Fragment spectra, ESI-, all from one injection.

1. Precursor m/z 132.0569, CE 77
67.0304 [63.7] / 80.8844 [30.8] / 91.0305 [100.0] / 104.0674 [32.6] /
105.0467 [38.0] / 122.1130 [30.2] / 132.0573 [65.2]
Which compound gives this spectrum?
Likely formula C7H7N3 ([M-H]-, ion C7H6N3-). Estimated probability 0.95. Retention time: 3.5 min.
Fragment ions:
  67.0304: C3H3N2- (loss of C4H3N)
  91.0305: C5H3N2- (loss of C2H3N)
  105.0467: C6H5N2- (loss of HCN)
  132.0573: C7H6N3- precursor
Candidates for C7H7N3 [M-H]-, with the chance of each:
  4-(1H-imidazol-5-yl)but-3-enenitrile, N#CCC=Cc1cnc[nH]1 (0.05)
  3-(cyanomethyl)pentanedinitrile, N#CCC(CC#N)CC#N (0.05)
  1-(1H-pyrrol-2-yl)imidazole, c1c[nH]c(-n2ccnc2)c1 (0.04)
  not listed (0.86)

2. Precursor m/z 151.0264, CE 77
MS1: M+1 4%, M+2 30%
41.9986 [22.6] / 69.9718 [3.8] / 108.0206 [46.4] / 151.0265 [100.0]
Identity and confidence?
The ion is C5H3N4O2-. Estimated probability 1.00. Retention time: 3.5 min.
Fragment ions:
  41.9986: CNO- (loss of C4H3N3O)
  108.0206: C4H2N3O- (loss of HNCO)
  151.0265: C5H3N4O2- precursor

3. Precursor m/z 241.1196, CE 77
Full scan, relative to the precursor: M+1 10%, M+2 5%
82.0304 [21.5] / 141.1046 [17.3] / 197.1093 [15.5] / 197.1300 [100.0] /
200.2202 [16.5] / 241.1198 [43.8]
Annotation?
Likely formula C11H18N2O4 ([M-H]-, ion C11H17N2O4-). Estimated probability 0.90. Retention time: 3.5 min.
Fragment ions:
  82.0304: C4H4NO- (loss of C7H13NO3)
  197.1300: C10H17N2O2- (loss of CO2)
  241.1198: C11H17N2O4- precursor
Candidates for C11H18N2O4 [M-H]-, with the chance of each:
  Pyroglutamylleucine, CC(C)CC(NC(=O)C1CCC(=O)N1)C(=O)O (0.37)
  PyroglutamylIsoleucine, CCC(C)C(NC(=O)C1CCC(=O)N1)C(=O)O (0.20)
  not listed (0.43)

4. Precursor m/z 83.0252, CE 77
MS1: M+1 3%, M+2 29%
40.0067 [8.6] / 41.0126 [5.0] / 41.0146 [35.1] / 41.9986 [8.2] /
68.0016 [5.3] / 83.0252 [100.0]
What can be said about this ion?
Likely formula C3H4N2O ([M-H]-, ion C3H3N2O-). Estimated probability 0.98. Retention time: 3.5 min.
Fragment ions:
  41.9986: CNO- (loss of C2H3N)
  68.0016: C2N2O-•
  83.0252: C3H3N2O- precursor

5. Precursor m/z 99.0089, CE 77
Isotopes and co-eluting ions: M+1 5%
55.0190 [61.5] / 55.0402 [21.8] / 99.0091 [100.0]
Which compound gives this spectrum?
Likely formula C4H4O3 ([M-H]-, ion C4H3O3-). Estimated probability 0.96. Retention time: 3.5 min.
Fragment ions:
  55.0190: C3H3O- (loss of CO2)
  99.0091: C4H3O3- precursor
Candidates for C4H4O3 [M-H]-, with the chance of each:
  Succinic anhydride, O=C1CCC(=O)O1 (0.08)
  O=C(O)C1=CC1O (in silico) (0.03)
  not listed (0.89)

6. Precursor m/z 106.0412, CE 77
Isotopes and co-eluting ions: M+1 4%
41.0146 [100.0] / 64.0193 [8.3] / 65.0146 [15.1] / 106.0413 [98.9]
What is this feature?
The ion is C5H4N3-. Estimated probability 1.00. Retention time: 3.5 min.
Fragment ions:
  64.0193: C4H2N- (loss of CH2N2)
  65.0146: C3HN2- (loss of C2H3N)
  106.0413: C5H4N3- precursor

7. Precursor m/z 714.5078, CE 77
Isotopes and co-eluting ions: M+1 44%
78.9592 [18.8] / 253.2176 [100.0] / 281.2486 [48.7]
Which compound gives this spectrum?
Level 3: PE 16:1_18:1 | C39H74NO8P | [M-H]-. Retention time: 3.5 min.
Fragment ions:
  78.9592: O3P-
  253.2176: C16H29O2-
  281.2486: C18H33O2-

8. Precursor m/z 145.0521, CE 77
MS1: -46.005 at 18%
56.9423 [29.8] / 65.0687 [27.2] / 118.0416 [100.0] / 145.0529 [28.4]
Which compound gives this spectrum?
The ion is C7H5N4-. Estimated probability 0.99. Retention time: 3.5 min.
Fragment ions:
  118.0416: C6H4N3- (loss of HCN)
  145.0529: C7H5N4- precursor

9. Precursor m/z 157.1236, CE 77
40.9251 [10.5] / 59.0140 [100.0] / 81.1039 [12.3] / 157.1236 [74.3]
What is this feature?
Likely formula C9H18O2 ([M-H]-, ion C9H17O2-). Estimated probability 0.94. Retention time: 3.5 min.
Fragment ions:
  59.0140: C2H3O2- (loss of C7H14)
  157.1236: C9H17O2- precursor
Candidates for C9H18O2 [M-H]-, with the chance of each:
  Heptyl acetate, CCCCCCCOC(C)=O (0.34)
  not listed (0.66)

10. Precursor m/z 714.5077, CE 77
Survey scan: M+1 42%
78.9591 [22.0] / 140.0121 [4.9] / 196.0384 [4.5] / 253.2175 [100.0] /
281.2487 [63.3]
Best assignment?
[M-H]- of PE 16:1_18:1, C39H74NO8P (rule-based lipid annotation). Retention time: 3.5 min.
Fragment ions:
  78.9591: O3P-
  140.0121: C2H7NO4P-
  196.0384: C5H11NO5P-
  253.2175: C16H29O2-
  281.2487: C18H33O2-

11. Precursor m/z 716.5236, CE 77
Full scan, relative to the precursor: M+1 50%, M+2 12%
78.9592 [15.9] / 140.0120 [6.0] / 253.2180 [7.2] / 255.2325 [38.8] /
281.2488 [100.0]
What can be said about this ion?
PE 16:0_18:1, C39H76NO8P, [M-H]-; phosphatidylethanolamine by its class-specific fragments. Retention time: 3.5 min.
Fragment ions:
  78.9592: O3P-
  140.0120: C2H7NO4P-
  253.2180: C16H29O2-
  255.2325: C16H31O2-
  281.2488: C18H33O2-

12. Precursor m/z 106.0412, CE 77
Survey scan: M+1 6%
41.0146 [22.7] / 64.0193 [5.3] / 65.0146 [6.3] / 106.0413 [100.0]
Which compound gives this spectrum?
The ion is C5H4N3-. Estimated probability 1.00. Retention time: 3.5 min.
Fragment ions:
  64.0193: C4H2N- (loss of CH2N2)
  65.0146: C3HN2- (loss of C2H3N)
  106.0413: C5H4N3- precursor

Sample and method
Organism: Escherichia coli
Mass spectrometer: Thermo Orbitrap Exploris 240
Sample metadata: material: bacterial cell pellet; strain: clinical isolate; time: 0 h; dose: 4x MIC
Study: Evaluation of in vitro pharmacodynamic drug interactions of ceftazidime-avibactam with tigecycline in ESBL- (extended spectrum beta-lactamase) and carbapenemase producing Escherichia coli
